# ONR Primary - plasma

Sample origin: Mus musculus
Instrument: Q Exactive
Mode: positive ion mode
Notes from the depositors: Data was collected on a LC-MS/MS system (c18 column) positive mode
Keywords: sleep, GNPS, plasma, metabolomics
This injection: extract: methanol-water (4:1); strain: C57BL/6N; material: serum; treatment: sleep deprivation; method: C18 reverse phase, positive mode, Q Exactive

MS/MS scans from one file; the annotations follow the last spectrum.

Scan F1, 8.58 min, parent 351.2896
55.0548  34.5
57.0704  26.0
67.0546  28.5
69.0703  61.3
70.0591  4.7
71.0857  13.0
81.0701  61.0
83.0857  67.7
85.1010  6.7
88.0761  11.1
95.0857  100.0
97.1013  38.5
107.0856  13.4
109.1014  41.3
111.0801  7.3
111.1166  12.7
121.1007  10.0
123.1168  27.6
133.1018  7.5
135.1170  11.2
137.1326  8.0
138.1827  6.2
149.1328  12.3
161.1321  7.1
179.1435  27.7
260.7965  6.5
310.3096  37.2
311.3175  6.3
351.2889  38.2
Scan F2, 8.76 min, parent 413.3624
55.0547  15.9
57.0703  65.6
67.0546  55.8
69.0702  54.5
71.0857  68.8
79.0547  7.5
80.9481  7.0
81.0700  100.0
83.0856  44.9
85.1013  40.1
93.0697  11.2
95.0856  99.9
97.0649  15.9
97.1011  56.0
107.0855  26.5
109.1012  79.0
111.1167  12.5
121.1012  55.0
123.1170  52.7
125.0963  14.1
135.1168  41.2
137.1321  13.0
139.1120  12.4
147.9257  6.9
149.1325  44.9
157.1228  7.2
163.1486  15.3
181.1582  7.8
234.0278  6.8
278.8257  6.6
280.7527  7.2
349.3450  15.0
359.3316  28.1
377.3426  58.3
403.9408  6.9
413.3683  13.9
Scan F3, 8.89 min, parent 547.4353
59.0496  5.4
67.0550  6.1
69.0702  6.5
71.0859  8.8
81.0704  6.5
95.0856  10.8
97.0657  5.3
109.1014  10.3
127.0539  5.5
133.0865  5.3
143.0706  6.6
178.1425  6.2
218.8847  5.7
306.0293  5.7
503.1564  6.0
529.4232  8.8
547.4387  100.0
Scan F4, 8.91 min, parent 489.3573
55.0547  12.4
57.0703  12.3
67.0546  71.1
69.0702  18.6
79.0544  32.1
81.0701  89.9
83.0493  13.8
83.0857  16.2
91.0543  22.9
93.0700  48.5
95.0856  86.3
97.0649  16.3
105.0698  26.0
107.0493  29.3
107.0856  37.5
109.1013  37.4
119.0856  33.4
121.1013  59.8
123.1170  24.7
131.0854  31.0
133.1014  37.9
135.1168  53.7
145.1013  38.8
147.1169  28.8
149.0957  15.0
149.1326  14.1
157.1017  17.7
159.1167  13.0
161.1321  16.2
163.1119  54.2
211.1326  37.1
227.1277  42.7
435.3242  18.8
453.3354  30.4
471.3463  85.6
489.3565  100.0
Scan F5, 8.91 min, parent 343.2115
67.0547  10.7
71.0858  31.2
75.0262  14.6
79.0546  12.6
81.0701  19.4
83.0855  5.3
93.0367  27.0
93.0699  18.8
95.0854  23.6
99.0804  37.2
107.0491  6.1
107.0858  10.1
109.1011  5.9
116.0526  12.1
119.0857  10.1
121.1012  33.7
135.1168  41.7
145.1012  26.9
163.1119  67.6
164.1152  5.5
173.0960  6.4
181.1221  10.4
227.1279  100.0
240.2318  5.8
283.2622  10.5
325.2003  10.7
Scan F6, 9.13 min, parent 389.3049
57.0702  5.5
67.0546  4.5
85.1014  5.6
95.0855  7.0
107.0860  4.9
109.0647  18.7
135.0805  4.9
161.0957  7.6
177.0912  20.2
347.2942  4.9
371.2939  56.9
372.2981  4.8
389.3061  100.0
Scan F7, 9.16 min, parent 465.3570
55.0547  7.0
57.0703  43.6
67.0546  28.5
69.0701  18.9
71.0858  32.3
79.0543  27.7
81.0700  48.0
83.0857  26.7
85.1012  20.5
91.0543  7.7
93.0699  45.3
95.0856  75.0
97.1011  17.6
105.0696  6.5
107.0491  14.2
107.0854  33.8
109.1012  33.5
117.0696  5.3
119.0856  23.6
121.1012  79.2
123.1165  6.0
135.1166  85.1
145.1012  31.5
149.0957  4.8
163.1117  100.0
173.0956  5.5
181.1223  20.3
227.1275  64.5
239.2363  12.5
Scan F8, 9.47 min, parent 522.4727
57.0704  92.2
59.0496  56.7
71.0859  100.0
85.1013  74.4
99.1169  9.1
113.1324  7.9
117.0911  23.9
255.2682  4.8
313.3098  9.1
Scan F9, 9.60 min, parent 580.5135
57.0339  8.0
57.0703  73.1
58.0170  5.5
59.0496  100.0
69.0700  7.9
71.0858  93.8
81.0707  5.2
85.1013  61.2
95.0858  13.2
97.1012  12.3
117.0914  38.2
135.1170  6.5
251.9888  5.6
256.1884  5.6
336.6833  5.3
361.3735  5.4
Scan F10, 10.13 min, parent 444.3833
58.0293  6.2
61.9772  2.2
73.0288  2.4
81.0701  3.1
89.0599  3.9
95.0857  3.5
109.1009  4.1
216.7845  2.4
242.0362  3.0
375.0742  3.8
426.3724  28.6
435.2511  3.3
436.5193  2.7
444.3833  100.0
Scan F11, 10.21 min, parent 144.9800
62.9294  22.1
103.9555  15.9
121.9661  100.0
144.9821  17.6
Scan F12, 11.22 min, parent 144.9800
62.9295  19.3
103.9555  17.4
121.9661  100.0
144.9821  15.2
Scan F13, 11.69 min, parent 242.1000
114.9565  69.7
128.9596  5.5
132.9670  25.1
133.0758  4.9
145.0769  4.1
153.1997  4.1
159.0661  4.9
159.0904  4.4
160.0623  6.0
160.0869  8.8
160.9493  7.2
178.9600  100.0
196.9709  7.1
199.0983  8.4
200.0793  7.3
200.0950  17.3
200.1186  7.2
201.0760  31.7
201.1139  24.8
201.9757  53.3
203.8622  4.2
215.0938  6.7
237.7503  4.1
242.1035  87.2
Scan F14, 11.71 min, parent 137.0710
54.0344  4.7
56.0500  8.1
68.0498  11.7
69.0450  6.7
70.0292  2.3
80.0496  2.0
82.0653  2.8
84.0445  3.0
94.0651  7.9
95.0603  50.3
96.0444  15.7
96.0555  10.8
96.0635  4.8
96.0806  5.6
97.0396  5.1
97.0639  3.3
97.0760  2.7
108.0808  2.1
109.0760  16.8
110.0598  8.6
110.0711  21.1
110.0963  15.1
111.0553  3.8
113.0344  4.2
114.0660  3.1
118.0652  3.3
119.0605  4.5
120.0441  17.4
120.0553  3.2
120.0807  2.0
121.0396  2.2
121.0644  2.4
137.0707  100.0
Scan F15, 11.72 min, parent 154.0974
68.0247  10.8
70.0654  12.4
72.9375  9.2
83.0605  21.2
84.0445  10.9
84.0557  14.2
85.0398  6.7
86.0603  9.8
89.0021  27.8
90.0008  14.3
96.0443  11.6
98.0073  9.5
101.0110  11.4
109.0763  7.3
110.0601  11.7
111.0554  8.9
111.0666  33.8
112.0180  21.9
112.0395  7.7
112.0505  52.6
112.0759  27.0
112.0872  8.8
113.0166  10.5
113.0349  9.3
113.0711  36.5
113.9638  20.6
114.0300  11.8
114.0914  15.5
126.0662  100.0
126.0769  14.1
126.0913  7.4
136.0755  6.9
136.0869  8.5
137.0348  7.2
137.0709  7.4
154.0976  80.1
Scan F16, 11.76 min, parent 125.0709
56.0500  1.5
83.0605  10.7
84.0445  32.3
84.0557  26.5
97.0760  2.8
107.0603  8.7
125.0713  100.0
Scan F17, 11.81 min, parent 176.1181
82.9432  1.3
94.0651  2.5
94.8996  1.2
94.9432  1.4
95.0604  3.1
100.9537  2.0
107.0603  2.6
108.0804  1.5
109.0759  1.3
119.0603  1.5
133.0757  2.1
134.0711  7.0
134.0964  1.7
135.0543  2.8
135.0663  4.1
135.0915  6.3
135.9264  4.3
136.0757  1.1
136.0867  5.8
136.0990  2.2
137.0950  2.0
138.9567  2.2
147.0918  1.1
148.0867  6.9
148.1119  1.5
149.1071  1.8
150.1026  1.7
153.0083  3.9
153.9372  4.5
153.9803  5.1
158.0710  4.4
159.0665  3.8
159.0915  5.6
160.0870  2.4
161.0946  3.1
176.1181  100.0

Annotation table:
F1 (351.2896): The ion is C22H39O3+. Estimated probability 0.99.
Peak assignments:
55.0548 C4H7+
57.0704 C4H9+
67.0546 C5H7+
69.0703 C5H9+
71.0857 C5H11+
81.0701 C6H9+
83.0857 C6H11+
85.1010 C6H13+
95.0857 C7H11+
97.1013 C7H13+
107.0856 C8H11+
109.1014 C8H13+
111.0801 C7H11O+
111.1166 C8H15+
121.1007 C9H13+
123.1168 C9H15+
133.1018 C10H13+
135.1170 C10H15+
137.1326 C10H17+
149.1328 C11H17+
161.1321 C12H17+
179.1435 C12H19O+
351.2889 C22H39O3+ (precursor)
F2 (413.3624): Likely formula C25H48O4 ([M+H]+, ion C25H49O4+). Class: Fatty Acyls.
Ranked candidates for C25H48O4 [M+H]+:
Pentacosanedioic acid, O=C(O)CCCCCCCCCCCCCCCCCCCCCCCC(=O)O 0.44
2,2,4-tri(propan-2-yl)hexadecanedioic acid, CC(C)C(CCCCCCCCCCCC(=O)O)CC(C(=O)O)(C(C)C)C(C)C 0.03
none of these 0.53
Peak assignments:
55.0547 C4H7+
57.0703 C4H9+
67.0546 C5H7+
69.0702 C5H9+
71.0857 C5H11+
79.0547 C6H7+
81.0700 C6H9+
83.0856 C6H11+
85.1013 C6H13+
93.0697 C7H9+
95.0856 C7H11+
97.0649 C6H9O+
97.1011 C7H13+
107.0855 C8H11+
109.1012 C8H13+
111.1167 C8H15+
121.1012 C9H13+
123.1170 C9H15+
125.0963 C8H13O+
135.1168 C10H15+
137.1321 C10H17+
139.1120 C9H15O+
149.1325 C11H17+
157.1228 C9H17O2+
163.1486 C12H19+
181.1582 C12H21O+
359.3316 C25H43O+ (3 H2O lost)
377.3426 C25H45O2+ (2 H2O lost)
F3 (547.4353): Best ion formula, uncertain: C34H59O5+. Estimated probability 0.81.
Peak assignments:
59.0496 C3H7O+
67.0550 C5H7+
69.0702 C5H9+
71.0859 C5H11+
81.0704 C6H9+
95.0856 C7H11+
97.0657 C6H9O+
109.1014 C8H13+
127.0539 C10H7+
143.0706 C7H11O3+
529.4232 C34H57O4+ (H2O lost)
547.4387 C34H59O5+ (precursor)
F4 (489.3573): The ion is C30H49O5+. Estimated probability 1.00.
Peak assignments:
55.0547 C4H7+
57.0703 C4H9+
67.0546 C5H7+
69.0702 C5H9+
79.0544 C6H7+
81.0701 C6H9+
83.0493 C5H7O+
83.0857 C6H11+
91.0543 C7H7+
93.0700 C7H9+
95.0856 C7H11+
97.0649 C6H9O+
105.0698 C8H9+
107.0493 C7H7O+
107.0856 C8H11+
109.1013 C8H13+
119.0856 C9H11+
121.1013 C9H13+
123.1170 C9H15+
131.0854 C10H11+
133.1014 C10H13+
135.1168 C10H15+
145.1013 C11H13+
147.1169 C11H15+
149.0957 C10H13O+
149.1326 C11H17+
157.1017 C12H13+
159.1167 C12H15+
161.1321 C12H17+
163.1119 C11H15O+
211.1326 C12H19O3+
227.1277 C12H19O4+
435.3242 C30H43O2+ (3 H2O lost)
453.3354 C30H45O3+ (2 H2O lost)
471.3463 C30H47O4+ (H2O lost)
489.3565 C30H49O5+ (precursor)
F5 (343.2115): Best ion formula, uncertain: C18H31O6+. Estimated probability 0.69.
Peak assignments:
67.0547 C5H7+
71.0858 C5H11+
79.0546 C6H7+
81.0701 C6H9+
83.0855 C6H11+
93.0699 C7H9+
95.0854 C7H11+
99.0804 C6H11O+
107.0491 C7H7O+
107.0858 C8H11+
109.1011 C8H13+
119.0857 C9H11+
121.1012 C9H13+
135.1168 C10H15+
145.1012 C11H13+
163.1119 C11H15O+
173.0960 C12H13O+
181.1221 C11H17O2+
227.1279 C12H19O4+
325.2003 C18H29O5+ (H2O lost)
F6 (389.3049): The ion is C25H41O3+. Estimated probability 0.98.
Peak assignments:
57.0702 C4H9+
67.0546 C5H7+
85.1014 C6H13+
95.0855 C7H11+
107.0860 C8H11+
109.0647 C7H9O+
135.0805 C9H11O+
161.0957 C11H13O+
177.0912 C11H13O2+
347.2942 C23H39O2+ (C2H2O lost)
371.2939 C25H39O2+ (H2O lost)
389.3061 C25H41O3+ (precursor)
F7 (465.3570): The ion is C28H49O5+.
Peak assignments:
55.0547 C4H7+
57.0703 C4H9+
67.0546 C5H7+
69.0701 C5H9+
71.0858 C5H11+
79.0543 C6H7+
81.0700 C6H9+
83.0857 C6H11+
85.1012 C6H13+
91.0543 C7H7+
93.0699 C7H9+
95.0856 C7H11+
97.1011 C7H13+
105.0696 C8H9+
107.0491 C7H7O+
107.0854 C8H11+
109.1012 C8H13+
117.0696 C9H9+
119.0856 C9H11+
121.1012 C9H13+
123.1165 C9H15+
135.1166 C10H15+
145.1012 C11H13+
149.0957 C10H13O+
163.1117 C11H15O+
173.0956 C12H13O+
181.1223 C11H17O2+
227.1275 C12H19O4+
239.2363 C16H31O+
F8 (522.4727): Likely formula C29H60O6 ([M+NH4]+, ion C29H64NO6+). Class: Organooxygen compounds. Estimated probability 0.95.
Ranked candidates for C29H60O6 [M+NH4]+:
CCCCCCCCCCCCCCOCC(C)OCC(C)OCC(C)OCC(C)OCC(C)O (in silico) 0.15
none of these 0.85
Peak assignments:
57.0704 C4H9+
59.0496 C3H7O+
71.0859 C5H11+
85.1013 C6H13+
99.1169 C7H15+
113.1324 C8H17+
117.0911 C6H13O2+
255.2682 C17H35O+
F9 (580.5135): Likely formula C32H66O7 ([M+NH4]+, ion C32H70NO7+). Class: Organooxygen compounds. Estimated probability 0.91.
Ranked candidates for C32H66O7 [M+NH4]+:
CCCCCCCCCCCCCCOCC(C)OCC(C)OCC(C)OCC(C)OCC(C)OCC(C)O (in silico) 0.20
none of these 0.80
Peak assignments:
57.0339 C3H5O+
57.0703 C4H9+
59.0496 C3H7O+
69.0700 C5H9+
71.0858 C5H11+
81.0707 C6H9+
85.1013 C6H13+
95.0858 C7H11+
97.1012 C7H13+
117.0914 C6H13O2+
135.1170 C10H15+
F10 (444.3833): The ion is C29H50NO2+.
Peak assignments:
58.0293 C2H4NO+
73.0288 C3H5O2+
81.0701 C6H9+
95.0857 C7H11+
109.1009 C8H13+
426.3724 C29H48NO+ (H2O lost)
444.3833 C29H50NO2+ (precursor)
F11 (144.9800): No confident match or formula.
F12 (144.9800): Unassigned.
F13 (242.1000): Unassigned.
F14 (137.0710): The ion is C7H9N2O+. Estimated probability 0.99.
Peak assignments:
54.0344 C3H4N+ (C4H5NO lost)
56.0500 C3H6N+ (C4H3NO lost)
68.0498 C4H6N+ (C3H3NO lost)
69.0450 C3H5N2+ (C4H4O lost)
70.0292 C3H4NO+ (C4H5N lost)
80.0496 C5H6N+ (C2H3NO lost)
82.0653 C5H8N+ (C2HNO lost)
84.0445 C4H6NO+ (C3H3N lost)
94.0651 C6H8N+ (HNCO lost)
95.0603 C5H7N2+ (C2H2O lost)
96.0444 C5H6NO+ (C2H3N lost)
97.0396 C4H5N2O+ (C3H4 lost)
97.0639 C6H9O+ (CN2 lost)
109.0760 C6H9N2+ (CO lost)
110.0598 C6H8NO+ (HCN lost)
111.0553 C5H7N2O+ (C2H2 lost)
119.0605 C7H7N2+ (H2O lost)
120.0441 C7H6NO+ (NH3 lost)
121.0396 C6H5N2O+ (CH4 lost)
137.0707 C7H9N2O+ (precursor)
F15 (154.0974): The ion is C7H12N3O+.
Peak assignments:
70.0654 C4H8N+ (C3H4N2O lost)
83.0605 C4H7N2+ (C3H5NO lost)
84.0445 C4H6NO+ (C3H6N2 lost)
84.0557 C3H6N3+ (C4H6O lost)
85.0398 C3H5N2O+ (C4H7N lost)
86.0603 C4H8NO+ (C3H4N2 lost)
96.0443 C5H6NO+ (C2H6N2 lost)
109.0763 C6H9N2+ (CH3NO lost)
110.0601 C6H8NO+ (CH4N2 lost)
111.0554 C5H7N2O+ (C2H5N lost)
112.0505 C4H6N3O+ (C3H6 lost)
112.0759 C6H10NO+ (CH2N2 lost)
112.0872 C5H10N3+ (C2H2O lost)
113.0711 C5H9N2O+ (C2H3N lost)
114.0914 C6H12NO+ (CN2 lost)
126.0662 C5H8N3O+ (C2H4 lost)
136.0869 C7H10N3+ (H2O lost)
137.0709 C7H9N2O+ (NH3 lost)
154.0976 C7H12N3O+ (precursor)
F16 (125.0709): The ion is C6H9N2O+. Estimated probability 1.00.
Peak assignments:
56.0500 C3H6N+ (C3H3NO lost)
83.0605 C4H7N2+ (C2H2O lost)
84.0445 C4H6NO+ (C2H3N lost)
97.0760 C5H9N2+ (CO lost)
107.0603 C6H7N2+ (H2O lost)
125.0713 C6H9N2O+ (precursor)
F17 (176.1181): The ion is C10H14N3+. Estimated probability 0.99.
Peak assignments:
94.0651 C6H8N+ (C4H6N2 lost)
95.0604 C5H7N2+ (C5H7N lost)
107.0603 C6H7N2+ (C4H7N lost)
108.0804 C7H10N+ (C3H4N2 lost)
109.0759 C6H9N2+ (C4H5N lost)
119.0603 C7H7N2+ (C3H7N lost)
133.0757 C8H9N2+ (C2H5N lost)
134.0711 C7H8N3+ (C3H6 lost)
134.0964 C9H12N+ (CH2N2 lost)
135.0915 C8H11N2+ (C2H3N lost)
136.0867 C7H10N3+ (C3H4 lost)
136.0990 C8H12N2+•
137.0950 C7H11N3+•
147.0918 C9H11N2+ (CH3N lost)
148.0867 C8H10N3+ (C2H4 lost)
149.1071 C9H13N2+ (HCN lost)
150.1026 C8H12N3+ (C2H2 lost)
159.0915 C10H11N2+ (NH3 lost)
160.0870 C9H10N3+ (CH4 lost)
161.0946 C9H11N3+•
176.1181 C10H14N3+ (precursor)
